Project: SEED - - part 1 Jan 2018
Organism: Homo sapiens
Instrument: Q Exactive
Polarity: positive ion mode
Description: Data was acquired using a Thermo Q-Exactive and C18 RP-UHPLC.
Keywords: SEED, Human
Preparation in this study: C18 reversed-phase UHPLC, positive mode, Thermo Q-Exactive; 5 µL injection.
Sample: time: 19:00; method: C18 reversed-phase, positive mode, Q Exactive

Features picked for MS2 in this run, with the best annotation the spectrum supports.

MsmsSpectrum(spectrum=1, rt_sec=279, precursor_charge="1+", pepmass=271.2262, peakList=[(67.0545, 0.37, "C5H7+"), (69.0702, 0.99, "C5H9+"), (81.0699, 0.55, "C6H9+"), (83.0856, 1.00, "C6H11+"), (95.0855, 0.57, "C7H11+"), (97.1012, 0.92, "C7H13+"), (111.1166, 0.51, "C8H15+"), (121.1014, 0.39, "C9H13+"), (123.1166, 0.40, "C9H15+"), (135.1165, 0.42, "C10H15+"), (147.1173, 0.43, "C11H15+"), (161.1323, 0.39), (217.1949, 0.81, "C16H25+ loss of 3 H2O"), (235.2051, 0.56, "C16H27O+ loss of 2 H2O")])
Assignment: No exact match. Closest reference: 16-hydroxypalmitic acid, O=C(O)CCCCCCCCCCCCCCCO ([M+H]+ 273.2424), shifted by -2.0157 (-H2). 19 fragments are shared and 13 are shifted. That gives C16H30O3 ([M+H]+). Probably two fewer hydrogens (one more ring or double bond); the site is not known. The link is tentative.

MsmsSpectrum(spectrum=2, rt_sec=282, precursor_charge="1+", pepmass=141.0544, peakList=[(53.0391, 0.08, "C4H5+ loss of C3H4O3"), (55.0183, 0.04, "C3H3O+ loss of C4H6O2"), (55.0547, 0.03), (71.0494, 0.08, "C4H7O+ loss of C3H2O2"), (72.9373, 0.03), (81.0336, 0.44, "C5H5O+ loss of C2H4O2"), (85.0649, 0.04, "C5H9O+ loss of C2O2"), (109.0284, 1.00, "C6H5O2+ loss of CH4O"), (110.0314, 0.03), (111.0440, 0.06, "C6H7O2+ loss of CH2O"), (113.0596, 0.23, "C6H9O2+ loss of CO"), (113.9636, 0.07), (131.9743, 0.03), (141.0545, 0.13, "C7H9O3+ precursor")])
Assignment: Composition C7H9O3+; not identified further. Confidence 1.00.

MsmsSpectrum(spectrum=3, rt_sec=297, precursor_charge="1+", pepmass=365.2770, peakList=[(126.0525, 0.56, "C4H9NNaO2+"), (240.2321, 0.28, "C15H30NO+"), (241.2352, 0.02), (262.2138, 0.46, "C15H29NNaO+"), (263.2179, 0.03), (307.2712, 0.57, "C17H36N2NaO+ loss of C2H2O2"), (308.2752, 0.04), (365.2776, 1.00, "C19H38N2NaO3+ precursor")])
Assignment: Lauramidopropyl betaine, CCCCCCCCCCCC(=O)NCCC[N+](C)(C)CC(=O)[O-] or a close isomer (C19H38N2O3, [M+Na]+). Class: Carboxylic acids and derivatives. Confidence 0.94.
Ranked candidates for C19H38N2O3 [M+Na]+: Lauramidopropyl betaine, CCCCCCCCCCCC(=O)NCCC[N+](C)(C)CC(=O)[O-] 0.94 | something else 0.06

MsmsSpectrum(spectrum=4, rt_sec=297, precursor_charge="1+", pepmass=353.1430, peakList=[(69.0338, 0.16, "C4H5O+"), (75.0444, 0.26, "C3H7O2+"), (81.0336, 0.20, "C5H5O+"), (85.0285, 0.87, "C4H5O2+"), (95.0491, 0.21, "C6H7O+"), (97.0285, 0.20, "C5H5O2+"), (99.0439, 0.69, "C5H7O2+"), (109.0285, 0.60, "C6H5O2+"), (111.0441, 0.19, "C6H7O2+"), (125.0598, 0.16, "C7H9O2+"), (127.0388, 0.38, "C6H7O3+"), (141.0545, 1.00, "C7H9O3+"), (155.0702, 0.84, "C8H11O3+"), (159.0653, 0.22, "C7H11O4+")])
Assignment: Composition C14H25O10+; not identified further. Confidence 0.94.

MsmsSpectrum(spectrum=5, rt_sec=300, precursor_charge="1+", pepmass=253.1792, peakList=[(81.0700, 0.43, "C6H9+"), (85.0649, 0.37, "C5H9O+"), (95.0856, 0.26, "C7H11+"), (107.0853, 0.28, "C8H11+"), (109.0645, 0.27, "C7H9O+"), (109.1010, 0.38, "C8H13+"), (119.0856, 0.45, "C9H11+"), (121.1011, 1.00, "C9H13+"), (127.0755, 0.42, "C7H11O2+"), (159.1169, 0.29, "C12H15+ loss of C3H10O3"), (175.1479, 0.27, "C13H19+ loss of C2H6O3"), (199.1477, 0.24, "C15H19+ loss of 3 H2O"), (217.1584, 0.23, "C15H21O+ loss of 2 H2O"), (235.1691, 0.41, "C15H23O2+ loss of H2O")])
Assignment: Likely formula C15H24O3 ([M+H]+, ion C15H25O3+). Confidence 0.95.
Ranked candidates for C15H24O3 [M+H]+: tricinonoic acid, C=C(C=CC(CCC(C)=O)C(C)C)CCC(=O)O 0.15 | 7-methylidene-10-oxo-4-propan-2-ylundec-5-enoic acid, C=C(C=CC(CCC(=O)O)C(C)C)CCC(C)=O 0.08 | something else 0.77

MsmsSpectrum(spectrum=6, rt_sec=301, precursor_charge="1+", pepmass=363.1649, peakList=[(71.0494, 0.10, "C4H7O+"), (81.0335, 0.21, "C5H5O+"), (85.0285, 0.24, "C4H5O2+"), (95.0491, 0.40, "C6H7O+"), (97.0283, 0.11, "C5H5O2+"), (99.0440, 0.30, "C5H7O2+"), (109.0285, 0.21, "C6H5O2+"), (111.0438, 0.26, "C6H7O2+"), (113.0596, 0.22, "C6H9O2+"), (125.0595, 0.32, "C7H9O2+"), (127.0752, 0.13, "C7H11O2+"), (141.0545, 0.28, "C7H9O3+"), (155.0703, 1.00, "C8H11O3+"), (173.0805, 0.10, "C8H13O4+")])
Assignment: Composition C16H27O9+; not identified further. Confidence 0.98.

MsmsSpectrum(spectrum=7, rt_sec=304, precursor_charge="1+", pepmass=173.0806, peakList=[(71.0494, 0.42, "C4H7O+"), (75.0442, 0.34, "C3H7O2+ loss of C5H6O2"), (81.0336, 1.00, "C5H5O+ loss of C3H8O3"), (85.0648, 0.29, "C5H9O+ loss of C3H4O3"), (95.0491, 1.00, "C6H7O+ loss of C2H6O3"), (97.0284, 0.42, "C5H5O2+ loss of C3H8O2"), (99.0440, 0.47, "C5H7O2+ loss of C3H6O2"), (109.0283, 0.30, "C6H5O2+ loss of C2H8O2"), (113.0596, 0.90, "C6H9O2+ loss of C2H4O2"), (122.0192, 0.44), (127.0752, 0.33, "C7H11O2+ loss of CH2O2"), (141.0545, 0.33, "C7H9O3+ loss of CH4O"), (150.0142, 0.75), (173.0808, 0.29, "C8H13O4+ precursor")])
Assignment: Composition C8H13O4+; not identified further. Confidence 1.00.

MsmsSpectrum(spectrum=8, rt_sec=305, precursor_charge="1+", pepmass=293.2103, peakList=[(59.0496, 0.28, "C3H7O+"), (69.0701, 0.35, "C5H9+"), (81.0336, 0.15, "C5H5O+"), (81.0700, 0.37, "C6H9+"), (91.0543, 0.13, "C7H7+"), (93.0698, 0.27, "C7H9+"), (95.0854, 0.29, "C7H11+"), (105.0700, 0.15, "C8H9+"), (107.0858, 0.11, "C8H11+"), (119.0854, 0.12, "C9H11+"), (123.0804, 0.11, "C8H11O+"), (133.1011, 0.26, "C10H13+"), (275.2001, 0.58, "C18H27O2+ loss of H2O"), (293.2098, 1.00, "C18H29O3+ precursor")])
Assignment: Composition C18H29O3+; not identified further. Confidence 1.00.

MsmsSpectrum(spectrum=9, rt_sec=306, precursor_charge="1+", pepmass=1113.4800, peakList=[(81.0336, 0.07, "C5H5O+"), (85.0283, 0.05, "C4H5O2+"), (87.0441, 0.05, "C4H7O2+"), (95.0491, 0.11, "C6H7O+"), (99.0441, 0.18, "C5H7O2+"), (109.0285, 0.09, "C6H5O2+"), (111.0441, 0.06, "C6H7O2+"), (125.0596, 0.09, "C7H9O2+"), (127.0387, 0.05, "C6H7O3+"), (141.0545, 0.22, "C7H9O3+"), (155.0703, 1.00, "C8H11O3+"), (159.0652, 0.07, "C7H11O4+"), (173.0809, 0.09, "C8H13O4+"), (191.0916, 0.07, "C8H15O5+")])
Assignment: Composition C46H81O30+; not identified further. This ion alone may not settle the call. Confidence 0.91.

MsmsSpectrum(spectrum=10, rt_sec=309, precursor_charge="1+", pepmass=288.2889, peakList=[(57.0703, 0.04, "C4H9+"), (59.0497, 0.06, "C3H7O+"), (69.0702, 0.03, "C5H9+"), (70.0654, 0.05), (71.0858, 0.05, "C5H11+"), (81.0702, 0.03, "C6H9+"), (85.0646, 0.03, "C5H9O+"), (88.0757, 0.12), (90.9766, 0.04), (95.0853, 0.11, "C7H11+"), (106.0864, 0.23), (109.1010, 0.03, "C8H13+"), (217.1956, 0.03), (288.2886, 1.00, "C17H38NO2+ precursor")])
Assignment: Composition C17H38NO2+; not identified further. Confidence 0.95.

MsmsSpectrum(spectrum=11, rt_sec=312, precursor_charge="1+", pepmass=283.2255, peakList=[(67.0546, 0.32, "C5H7+"), (69.0703, 0.29, "C5H9+"), (71.0494, 0.27, "C4H7O+"), (81.0700, 0.68, "C6H9+"), (83.0857, 0.41, "C6H11+"), (95.0854, 0.75, "C7H11+"), (107.0856, 0.21, "C8H11+"), (109.1012, 0.43, "C8H13+"), (121.1013, 0.32, "C9H13+"), (135.1169, 0.27, "C10H15+"), (149.1323, 0.26, "C11H17+"), (247.2059, 0.27), (265.2152, 1.00, "C17H29O2+ loss of H2O"), (283.2255, 0.28, "C17H31O3+ precursor")])
Assignment: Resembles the [M+H-H2O]+ spectrum of FA 16:1 (m/z 237.2213); the precursor differs by +CH2O2. 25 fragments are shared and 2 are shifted. That gives C17H31O3+. Treat the relationship as a lead only.

MsmsSpectrum(spectrum=12, rt_sec=313, precursor_charge="1+", pepmass=141.0544, peakList=[(53.0391, 0.03), (55.0183, 0.03), (55.0547, 0.02), (71.0494, 0.07, "C4H7O+ loss of C3H2O2"), (81.0336, 0.40, "C5H5O+ loss of C2H4O2"), (85.0649, 0.04), (109.0284, 1.00, "C6H5O2+ loss of CH4O"), (110.0314, 0.03), (111.0440, 0.04, "C6H7O2+ loss of CH2O"), (113.0597, 0.21, "C6H9O2+ loss of CO"), (113.9637, 0.03), (131.9743, 0.02), (141.0546, 0.13, "C7H9O3+ precursor")])
Assignment: Composition C7H9O3+; not identified further. Confidence 1.00.

MsmsSpectrum(spectrum=13, rt_sec=319, precursor_charge="1+", pepmass=418.2437, peakList=[(55.0547, 0.13, "C4H7+"), (59.0495, 0.04), (101.0599, 0.16, "C5H9O2+"), (111.0440, 0.37, "C6H7O2+"), (129.0545, 0.48, "C6H9O3+"), (147.0653, 0.34, "C6H11O4+"), (183.1013, 0.25, "C10H15O3+"), (201.1120, 1.00, "C10H17O4+"), (202.1145, 0.03), (255.1583, 0.04, "C14H23O4+"), (329.1588, 0.12, "C16H25O7+ loss of C4H11NO"), (355.2191, 0.02), (401.2172, 0.22, "C20H33O8+ loss of NH3"), (402.2192, 0.04)])
Assignment: Composition C20H36NO8+; not identified further. Confidence 1.00.

MsmsSpectrum(spectrum=14, rt_sec=323, precursor_charge="1+", pepmass=159.0650, peakList=[(55.9349, 0.44), (69.0338, 0.63, "C4H5O+ loss of C3H6O3"), (71.0493, 0.36, "C4H7O+ loss of C3H4O3"), (75.0443, 0.51, "C3H7O2+ loss of C4H4O2"), (81.0336, 0.70, "C5H5O+ loss of C2H6O3"), (85.0284, 0.70, "C4H5O2+ loss of C3H6O2"), (99.0440, 0.79, "C5H7O2+ loss of C2H4O2"), (109.0284, 1.00, "C6H5O2+ loss of CH6O2"), (113.9636, 0.46), (117.9594, 0.36), (127.0389, 0.47, "C6H7O3+ loss of CH4O"), (128.9507, 0.55), (131.9743, 0.66), (146.9612, 0.49)])
Assignment: Composition C7H11O4+; not identified further. Confidence 1.00.

MsmsSpectrum(spectrum=15, rt_sec=324, precursor_charge="1+", pepmass=521.2212, peakList=[(81.0337, 0.43, "C5H5O+"), (95.0490, 0.41, "C6H7O+"), (97.0284, 0.10, "C5H5O2+"), (97.0645, 0.09, "C6H9O+"), (99.0441, 0.40, "C5H7O2+"), (109.0284, 0.49, "C6H5O2+"), (111.0439, 0.38, "C6H7O2+"), (113.0597, 0.37, "C6H9O2+"), (125.0597, 0.33, "C7H9O2+"), (127.0752, 0.21, "C7H11O2+"), (139.0390, 0.13, "C7H7O3+"), (141.0546, 0.75, "C7H9O3+"), (155.0701, 1.00, "C8H11O3+"), (173.0806, 0.10, "C8H13O4+")])
Assignment: Composition C23H37O13+; not identified further. Confidence 0.93.

MsmsSpectrum(spectrum=16, rt_sec=327, precursor_charge="1+", pepmass=674.5040, peakList=[(57.0340, 0.05, "C3H5O+"), (59.0496, 1.00, "C3H7O+"), (87.0442, 0.04, "C4H7O2+"), (89.0597, 0.05, "C4H9O2+ (*COC(C)CO)"), (99.0442, 0.02), (109.0285, 0.04), (117.0910, 0.38, "C6H13O2+"), (155.0703, 0.10, "C8H11O3+"), (175.1331, 0.14, "C9H19O3+"), (233.1751, 0.02)])
Assignment: PPG (11), CC(O)COC(C)COC(C)COC(C)COC(C)COC(C)COC(C)COC(C)COC(C)COC(C)COC(C)CO; C33H68O12, [M+NH4]+. No standard was run. Confidence 0.93.
Ranked candidates for C33H68O12 [M+NH4]+: PPG (11), CC(O)COC(C)COC(C)COC(C)COC(C)COC(C)COC(C)COC(C)COC(C)COC(C)COC(C)CO 0.93 | something else 0.07

MsmsSpectrum(spectrum=17, rt_sec=330, precursor_charge="1+", pepmass=331.1382, peakList=[(71.0494, 0.26, "C4H7O+"), (75.0443, 0.17, "C3H7O2+"), (81.0336, 0.84, "C5H5O+"), (85.0286, 0.16, "C4H5O2+"), (95.0492, 0.58, "C6H7O+"), (97.0649, 0.20, "C6H9O+"), (99.0441, 0.46, "C5H7O2+"), (109.0285, 0.88, "C6H5O2+"), (111.0441, 0.40, "C6H7O2+"), (113.0597, 0.66, "C6H9O2+"), (125.0596, 0.38, "C7H9O2+"), (127.0755, 0.17, "C7H11O2+"), (141.0546, 1.00, "C7H9O3+"), (155.0704, 0.78, "C8H11O3+")])
Assignment: Best ion formula, uncertain: C15H23O8+. Confidence 0.59.

MsmsSpectrum(spectrum=18, rt_sec=342, precursor_charge="1+", pepmass=409.2068, peakList=[(75.0442, 0.06, "C3H7O2+"), (81.0336, 0.05, "C5H5O+"), (89.0597, 0.05, "C4H9O2+"), (95.0491, 0.28, "C6H7O+"), (99.0439, 0.41, "C5H7O2+"), (111.0437, 0.06, "C6H7O2+"), (113.0598, 0.05, "C6H9O2+"), (125.0597, 0.18, "C7H9O2+"), (127.0752, 0.18, "C7H11O2+"), (141.0551, 0.07, "C7H9O3+"), (155.0703, 1.00, "C8H11O3+"), (156.0745, 0.05), (173.0809, 0.09, "C8H13O4+"), (199.1691, 0.27, "C12H23O2+")])
Assignment: Best ion formula, uncertain: C18H33O10+. Confidence 0.73.
Ranked candidates: 4,5-dimethoxy-2-(methoxymethyl)-3,4-dihydro-2H-pyran-3-ol, COCC1OC=C(OC)C(OC)C1O as [2M+H]+ 0.06 | COCC1OC(OC2C3COC(O3)C(OC)C2OC)C(OC)C(OC)C1OC as [M+H]+ 0.04 | something else 0.90

MsmsSpectrum(spectrum=19, rt_sec=345, precursor_charge="1+", pepmass=367.1597, peakList=[(69.0338, 0.07, "C4H5O+"), (75.0442, 0.12, "C3H7O2+"), (81.0336, 0.10, "C5H5O+"), (85.0284, 0.30, "C4H5O2+"), (95.0491, 0.30, "C6H7O+"), (99.0440, 0.38, "C5H7O2+"), (109.0284, 0.20, "C6H5O2+"), (111.0438, 0.07, "C6H7O2+"), (125.0597, 0.15, "C7H9O2+"), (127.0389, 0.13, "C6H7O3+"), (127.0752, 0.11, "C7H11O2+"), (141.0546, 0.29, "C7H9O3+"), (155.0702, 1.00, "C8H11O3+"), (159.0649, 0.12, "C7H11O4+")])
Assignment: Best ion formula, uncertain: C15H27O10+. Confidence 0.88.

MsmsSpectrum(spectrum=20, rt_sec=350, precursor_charge="1+", pepmass=335.2786, peakList=[(57.0703, 0.42, "C4H9+"), (69.0700, 0.03), (71.0858, 0.67, "C5H11+"), (83.0855, 0.09, "C6H11+"), (85.1012, 0.69, "C6H13+"), (89.0597, 1.00), (107.0704, 0.08, "C4H11O3+"), (133.0859, 0.44), (151.0965, 0.04, "C6H15O4+"), (177.1120, 0.04), (180.8711, 0.03), (195.1228, 0.32, "C8H19O5+"), (244.1324, 0.02), (335.2796, 0.08, "C18H39O5+ precursor")])
Assignment: Composition C18H39O5+; not identified further. Class: Organooxygen compounds. Confidence 1.00.
